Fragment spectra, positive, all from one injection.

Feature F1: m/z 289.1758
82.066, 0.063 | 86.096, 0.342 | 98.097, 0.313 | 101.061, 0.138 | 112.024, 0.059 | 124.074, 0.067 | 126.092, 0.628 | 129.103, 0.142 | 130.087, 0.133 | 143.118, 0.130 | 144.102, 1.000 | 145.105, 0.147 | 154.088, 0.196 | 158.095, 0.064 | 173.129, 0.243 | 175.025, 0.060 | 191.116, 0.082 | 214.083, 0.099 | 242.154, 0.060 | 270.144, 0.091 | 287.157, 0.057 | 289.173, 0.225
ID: Likely formula C13H24N2O5 ([M+H]+, ion C13H25N2O5+). Likely class: Carboxylic acids and derivatives. RT = 0.6 min.
Peaks: 289.173 precursor; 173.129 C8H17N2O2+; 144.102 C7H14NO2+; 143.118 C7H15N2O+; 130.087 C6H12NO2+; 129.103 C6H13N2O+; 126.092 C7H12NO+; 112.024 CH6NO5+; 101.061 C5H9O2+; 98.097 C6H12N+; 86.096 C5H12N+; 82.066 C5H8N+

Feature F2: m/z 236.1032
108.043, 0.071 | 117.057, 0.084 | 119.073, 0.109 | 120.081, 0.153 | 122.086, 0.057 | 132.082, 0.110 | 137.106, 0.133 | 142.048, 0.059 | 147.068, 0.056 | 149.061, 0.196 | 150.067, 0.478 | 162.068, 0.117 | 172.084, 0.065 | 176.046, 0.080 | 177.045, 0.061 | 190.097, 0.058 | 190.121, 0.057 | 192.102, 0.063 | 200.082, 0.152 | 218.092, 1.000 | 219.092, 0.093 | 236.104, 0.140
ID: Likely formula C11H13N3O3 ([M+H]+, ion C11H14N3O3+). Likely class: Carboxylic acids and derivatives. RT = 0.9 min.
Chance of each structure for C11H13N3O3 [M+H]+: 0.18 O=C(O)CCCNc1nc2ccc(O)cc2[nH]1 (in silico); 0.82 something else
Peaks: 236.104 precursor; 218.092 C11H12N3O2+ (H2O lost); 200.082 C11H10N3O+ (2 H2O lost); 190.097 C10H12N3O+ (CH2O2 lost); 176.046 C8H6N3O2+ (C3H8O lost); 162.068 C10H10O2+•; 150.067 C7H8N3O+ (C4H6O2 lost); 149.061 C9H9O2+ (C2H5N3O lost); 132.082 C9H10N+; 120.081 C8H10N+; 119.073 C8H9N+•

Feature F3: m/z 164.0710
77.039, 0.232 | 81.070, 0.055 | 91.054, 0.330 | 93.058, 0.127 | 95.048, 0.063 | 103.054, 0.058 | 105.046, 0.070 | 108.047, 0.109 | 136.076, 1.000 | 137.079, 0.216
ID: Ion formula C9H10NO2+; adduct and structure open. RT = 3.4 min.
Peaks: 136.076 C8H10NO+ (CO lost); 103.054 C8H7+ (CH3NO2 lost); 93.058 C6H7N+•; 91.054 C7H7+ (C2H3NO2 lost); 81.070 C6H9+ (C3HNO2 lost); 77.039 C6H5+ (C3H5NO2 lost)

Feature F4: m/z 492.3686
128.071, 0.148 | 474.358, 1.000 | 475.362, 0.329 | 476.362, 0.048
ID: Likely formula C29H49NO5 ([M+H]+, ion C29H50NO5+). Likely class: Steroids and steroid derivatives. RT = 3.9 min.
Peaks: 474.358 C29H48NO4+ (H2O lost); 128.071 C6H10NO2+

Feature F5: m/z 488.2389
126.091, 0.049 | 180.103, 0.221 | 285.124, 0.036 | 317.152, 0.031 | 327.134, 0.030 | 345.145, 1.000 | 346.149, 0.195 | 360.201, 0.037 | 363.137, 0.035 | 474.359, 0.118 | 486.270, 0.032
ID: Ion formula C25H34N3O7+; adduct and structure open. RT = 4.0 min.
Peaks: 345.145 C18H21N2O5+; 180.103 C10H14NO2+; 126.091 C7H12NO+

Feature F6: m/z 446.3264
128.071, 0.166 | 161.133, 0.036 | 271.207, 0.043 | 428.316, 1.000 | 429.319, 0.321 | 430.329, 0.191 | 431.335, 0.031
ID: Ion formula C27H44NO4+; adduct and structure open. Likely class: Steroids and steroid derivatives. RT = 4.3 min.
Peaks: 428.316 C27H42NO3+ (H2O lost); 271.207 C19H27O+; 128.071 C6H10NO2+

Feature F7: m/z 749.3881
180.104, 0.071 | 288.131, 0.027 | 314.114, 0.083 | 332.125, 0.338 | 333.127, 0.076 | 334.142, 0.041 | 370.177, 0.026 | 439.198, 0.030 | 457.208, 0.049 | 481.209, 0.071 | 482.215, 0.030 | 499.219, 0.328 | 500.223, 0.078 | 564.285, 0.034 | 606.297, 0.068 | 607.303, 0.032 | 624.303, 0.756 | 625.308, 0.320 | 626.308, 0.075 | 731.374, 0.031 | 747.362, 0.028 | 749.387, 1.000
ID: Level 4: C38H47F3N10O3 | [M+H]+. RT = 4.6 min.
Peaks: 749.387 precursor; 731.374 C38H46F3N10O2+ (H2O lost); 624.303 C31H37F3N9O2+; 314.114 C9H13FN9O3+; 180.104 C7H15FNO3+

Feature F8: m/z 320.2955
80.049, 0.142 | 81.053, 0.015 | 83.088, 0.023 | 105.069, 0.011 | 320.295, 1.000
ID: Ion formula C21H38NO+; adduct and structure open. Likely class: Pyridines and derivatives. RT = 5.1 min.
Peaks: 320.295 precursor; 105.069 C8H9+; 80.049 C5H6N+

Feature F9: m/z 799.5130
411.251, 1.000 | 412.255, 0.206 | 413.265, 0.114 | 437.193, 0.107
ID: Ion formula C48H72NaO8+; adduct and structure open. Likely class: Steroids and steroid derivatives. RT = 5.6 min.
Peaks: 437.193 C24H30NaO6+; 411.251 C24H36NaO4+

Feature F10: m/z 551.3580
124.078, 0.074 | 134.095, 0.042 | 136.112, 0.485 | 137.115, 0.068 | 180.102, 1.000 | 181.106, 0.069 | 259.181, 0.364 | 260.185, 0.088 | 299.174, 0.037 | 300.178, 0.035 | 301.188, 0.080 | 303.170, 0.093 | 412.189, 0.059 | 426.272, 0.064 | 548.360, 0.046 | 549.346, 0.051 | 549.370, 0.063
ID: Unassigned. RT = 5.7 min

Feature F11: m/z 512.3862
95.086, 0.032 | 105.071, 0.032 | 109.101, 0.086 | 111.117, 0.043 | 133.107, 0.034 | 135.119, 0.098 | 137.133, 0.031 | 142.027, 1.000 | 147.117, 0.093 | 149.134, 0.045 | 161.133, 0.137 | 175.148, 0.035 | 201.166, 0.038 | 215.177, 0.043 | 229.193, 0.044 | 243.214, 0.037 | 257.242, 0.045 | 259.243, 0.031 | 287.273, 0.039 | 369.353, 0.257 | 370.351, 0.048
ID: Likely formula C29H54NO4P ([M+H]+, ion C29H55NO4P+). Likely class: Steroids and steroid derivatives. RT = 8.0 min.
Chance of each structure for C29H54NO4P [M+H]+: 0.16 CC(C)CCCC(C)C1CCC2C3CCC4CC(OP(=O)(O)OCCN)CCC4(C)C3CCC12C (in silico); 0.84 something else
Peaks: 369.353 C27H45+; 161.133 C12H17+; 147.117 C11H15+; 142.027 C2H9NO4P+; 111.117 C8H15+; 109.101 C8H13+

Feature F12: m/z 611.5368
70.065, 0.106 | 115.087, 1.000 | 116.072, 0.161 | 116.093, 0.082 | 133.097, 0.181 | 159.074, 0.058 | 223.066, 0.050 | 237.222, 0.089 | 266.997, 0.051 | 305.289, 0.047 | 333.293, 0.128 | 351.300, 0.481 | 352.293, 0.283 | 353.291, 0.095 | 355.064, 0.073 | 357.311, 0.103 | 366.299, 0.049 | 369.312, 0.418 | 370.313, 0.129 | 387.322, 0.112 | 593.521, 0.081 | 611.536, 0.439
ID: Likely formula C36H70N2O5 ([M+H]+, ion C36H71N2O5+). Likely class: Carboxylic acids and derivatives. RT = 8.8 min.
Chance of each structure for C36H70N2O5 [M+H]+: 0.08 CCCCCCCCCCCCCC(CC(=O)NC(CCCN)C(=O)O)OC(=O)CCCCCCCCCCCC(C)C (in silico); 0.03 CCCCCCCCCCCCCCC(=O)OC(CCCCCCCCCCCCC)CC(=O)NC(CCCN)C(=O)O (in silico); 0.03 CC(C)CCCCCCCCCCCC(=O)OC(CCCCCCCCCCC(C)C)CC(=O)NC(CCCN)C(=O)O (in silico); 0.86 something else
Peaks: 611.536 precursor; 387.322 C21H43N2O4+; 369.312 C21H41N2O3+; 357.311 C20H41N2O3+; 351.300 C21H39N2O2+; 237.222 C16H29O+; 133.097 C5H13N2O2+; 116.072 C5H10NO2+; 115.087 C5H11N2O+; 70.065 C4H8N+

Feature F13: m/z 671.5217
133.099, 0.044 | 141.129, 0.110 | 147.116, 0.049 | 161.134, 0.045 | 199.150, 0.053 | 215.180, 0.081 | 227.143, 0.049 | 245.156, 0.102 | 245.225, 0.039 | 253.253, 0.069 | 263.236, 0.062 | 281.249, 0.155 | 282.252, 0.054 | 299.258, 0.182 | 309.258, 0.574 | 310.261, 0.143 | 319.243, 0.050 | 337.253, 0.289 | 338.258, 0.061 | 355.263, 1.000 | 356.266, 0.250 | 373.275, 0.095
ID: Likely formula C42H70O6 ([M+H]+, ion C42H71O6+). Likely class: Steroids and steroid derivatives. RT = 9.3 min.
Peaks: 373.275 C24H37O3+; 355.263 C24H35O2+; 337.253 C24H33O+; 319.243 C24H31+; 309.258 C23H33+; 299.258 C18H35O3+; 281.249 C18H33O2+; 263.236 C18H31O+; 253.253 C17H33O+; 227.143 C16H19O+; 215.180 C16H23+; 161.134 C12H17+

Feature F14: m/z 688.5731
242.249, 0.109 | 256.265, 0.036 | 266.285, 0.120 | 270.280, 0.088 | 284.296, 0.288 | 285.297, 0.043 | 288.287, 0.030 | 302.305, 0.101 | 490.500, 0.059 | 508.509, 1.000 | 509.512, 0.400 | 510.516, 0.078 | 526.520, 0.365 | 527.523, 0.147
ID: Likely formula C39H77NO8 ([M+H]+, ion C39H78NO8+). Likely class: Sphingolipids. RT = 9.3 min.
Peaks: 526.520 C33H68NO3+; 508.509 C33H66NO2+; 490.500 C33H64NO+; 270.280 C17H36NO+; 266.285 C18H36N+; 242.249 C15H32NO+

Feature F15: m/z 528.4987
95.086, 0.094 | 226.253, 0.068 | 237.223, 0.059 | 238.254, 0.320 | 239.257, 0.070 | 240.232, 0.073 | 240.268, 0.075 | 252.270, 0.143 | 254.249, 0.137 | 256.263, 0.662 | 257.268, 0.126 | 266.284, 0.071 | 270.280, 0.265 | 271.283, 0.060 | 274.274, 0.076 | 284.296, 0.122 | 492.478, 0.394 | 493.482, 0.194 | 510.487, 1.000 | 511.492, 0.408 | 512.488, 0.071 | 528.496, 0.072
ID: Likely formula C32H65NO4 ([M+H]+, ion C32H66NO4+). Likely class: Sphingolipids. RT = 9.5 min.
Peaks: 528.496 precursor; 510.487 C32H64NO3+ (H2O lost); 492.478 C32H62NO2+ (2 H2O lost); 284.296 C18H38NO+; 274.274 C16H36NO2+; 270.280 C17H36NO+; 256.263 C16H34NO+; 254.249 C16H32NO+; 252.270 C17H34N+; 240.232 C15H30NO+; 238.254 C16H32N+; 237.223 C16H29O+; 226.253 C15H32N+; 95.086 C7H11+

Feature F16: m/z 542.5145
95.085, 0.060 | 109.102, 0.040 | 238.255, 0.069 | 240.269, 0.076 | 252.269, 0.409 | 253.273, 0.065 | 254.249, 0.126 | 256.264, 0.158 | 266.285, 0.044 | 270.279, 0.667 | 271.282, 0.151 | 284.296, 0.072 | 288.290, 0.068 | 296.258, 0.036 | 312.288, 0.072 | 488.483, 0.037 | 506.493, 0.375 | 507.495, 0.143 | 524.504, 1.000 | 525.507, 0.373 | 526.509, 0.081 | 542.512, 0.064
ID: Likely formula C33H67NO4 ([M+H]+, ion C33H68NO4+). Likely class: Sphingolipids. RT = 9.7 min.
Peaks: 542.512 precursor; 524.504 C33H66NO3+ (H2O lost); 506.493 C33H64NO2+ (2 H2O lost); 288.290 C17H38NO2+; 284.296 C18H38NO+; 270.279 C17H36NO+; 266.285 C18H36N+; 256.264 C16H34NO+; 254.249 C16H32NO+; 252.269 C17H34N+; 240.269 C16H34N+; 95.085 C7H11+

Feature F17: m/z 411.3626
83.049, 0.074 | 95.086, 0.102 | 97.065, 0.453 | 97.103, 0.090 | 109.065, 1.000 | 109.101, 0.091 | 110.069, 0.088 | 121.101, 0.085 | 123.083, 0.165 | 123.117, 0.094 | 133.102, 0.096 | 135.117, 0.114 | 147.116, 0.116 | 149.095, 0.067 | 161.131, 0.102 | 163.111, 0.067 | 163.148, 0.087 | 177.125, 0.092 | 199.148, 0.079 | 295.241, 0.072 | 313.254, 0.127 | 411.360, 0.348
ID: Likely formula C29H46O ([M+H]+, ion C29H47O+). Likely class: Steroids and steroid derivatives. RT = 10.0 min.
Chance of each structure for C29H46O [M+H]+: 0.21 Stigmasta-4,22-dien-3-one, CCC(C=CC(C)C1CCC2C3CCC4=CC(=O)CCC4(C)C3CCC12C)C(C)C; 0.03 C=C(CCC(C)C1CCC2C3CCC4=CC(=O)CCC4(C)C3CCC12C)C(C)CC; 0.76 something else
Peaks: 411.360 precursor; 313.254 C22H33O+ (C7H14 lost); 199.148 C15H19+; 163.148 C12H19+; 135.117 C10H15+; 133.102 C10H13+; 123.117 C9H15+; 121.101 C9H13+; 109.101 C8H13+; 109.065 C7H9O+; 97.065 C6H9O+; 95.086 C7H11+; 83.049 C5H7O+

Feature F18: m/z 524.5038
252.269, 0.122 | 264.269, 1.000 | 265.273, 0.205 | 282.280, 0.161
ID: Fragments are those of a ceramide. Mass fits Cer 18:1;O2/15:0, C33H65NO3, as [M+H]+. Double-bond positions are not determined. RT = 10.1 min.
Peaks: 282.280 C18H36NO+; 264.269 C18H34N+; 252.269 C17H34N+

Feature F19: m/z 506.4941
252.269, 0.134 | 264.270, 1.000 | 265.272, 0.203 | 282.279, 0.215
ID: Lipid: Cer 18:1;O2/15:0 (C33H65NO3, [M+H-H2O]+). RT = 10.1 min.
Peaks: 282.279 C18H36NO+; 264.270 C18H34N+; 252.269 C17H34N+

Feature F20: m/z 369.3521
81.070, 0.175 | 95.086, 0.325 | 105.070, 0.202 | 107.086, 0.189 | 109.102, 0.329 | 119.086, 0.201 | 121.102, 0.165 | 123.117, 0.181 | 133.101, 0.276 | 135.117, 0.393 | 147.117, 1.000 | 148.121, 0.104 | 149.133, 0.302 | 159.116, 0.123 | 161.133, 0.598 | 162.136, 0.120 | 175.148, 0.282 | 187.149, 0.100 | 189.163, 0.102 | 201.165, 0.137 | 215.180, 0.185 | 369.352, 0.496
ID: Ion formula C27H45+; adduct and structure open. Likely class: Steroids and steroid derivatives. May be an in-source fragment. RT = 10.2 min.
Peaks: 369.352 precursor; 215.180 C16H23+; 201.165 C15H21+; 189.163 C14H21+; 187.149 C14H19+; 175.148 C13H19+; 161.133 C12H17+; 159.116 C12H15+; 149.133 C11H17+; 147.117 C11H15+; 135.117 C10H15+; 133.101 C10H13+; 123.117 C9H15+; 121.102 C9H13+; 119.086 C9H11+; 109.102 C8H13+; 107.086 C8H11+; 105.070 C8H9+; 95.086 C7H11+; 81.070 C6H9+

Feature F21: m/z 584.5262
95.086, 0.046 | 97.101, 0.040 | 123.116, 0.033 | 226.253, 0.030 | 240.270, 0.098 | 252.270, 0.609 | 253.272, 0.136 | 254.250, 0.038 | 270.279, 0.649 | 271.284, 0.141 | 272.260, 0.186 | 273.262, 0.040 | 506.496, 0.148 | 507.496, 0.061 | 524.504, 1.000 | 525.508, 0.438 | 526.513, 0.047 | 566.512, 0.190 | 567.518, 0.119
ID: Likely formula C35H69NO5 ([M+H]+, ion C35H70NO5+). RT = 10.4 min.
Peaks: 524.504 C33H66NO3+ (C2H4O2 lost); 506.496 C33H64NO2+ (C2H6O3 lost); 272.260 C16H34NO2+; 270.279 C17H36NO+; 252.270 C17H34N+; 240.270 C16H34N+; 95.086 C7H11+

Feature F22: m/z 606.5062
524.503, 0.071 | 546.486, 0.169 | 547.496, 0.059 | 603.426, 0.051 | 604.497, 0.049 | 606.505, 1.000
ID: Likely formula C35H69NO5 ([M+Na]+, ion C35H69NNaO5+). Another ion of the same compound would help confirm this. RT = 10.4 min.
Peaks: 606.505 precursor; 546.486 C33H65NNaO3+ (C2H4O2 lost); 524.503 C33H66NO3+ (C2H3NaO2 lost)

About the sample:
Species: Homo sapiens
Acquired on: maXis
Preparation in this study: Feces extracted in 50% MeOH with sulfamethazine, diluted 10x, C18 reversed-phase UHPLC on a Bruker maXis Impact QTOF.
This injection: clinical group: HIV infection with opioid and methamphetamine addiction; extract: 50% methanol; treatment: no buffer; method: C18 RP-UHPLC, Bruker maXis Impact; material: feces
Title: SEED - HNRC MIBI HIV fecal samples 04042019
Tags: CMI, SEED, HIV, fecal, Human
Repository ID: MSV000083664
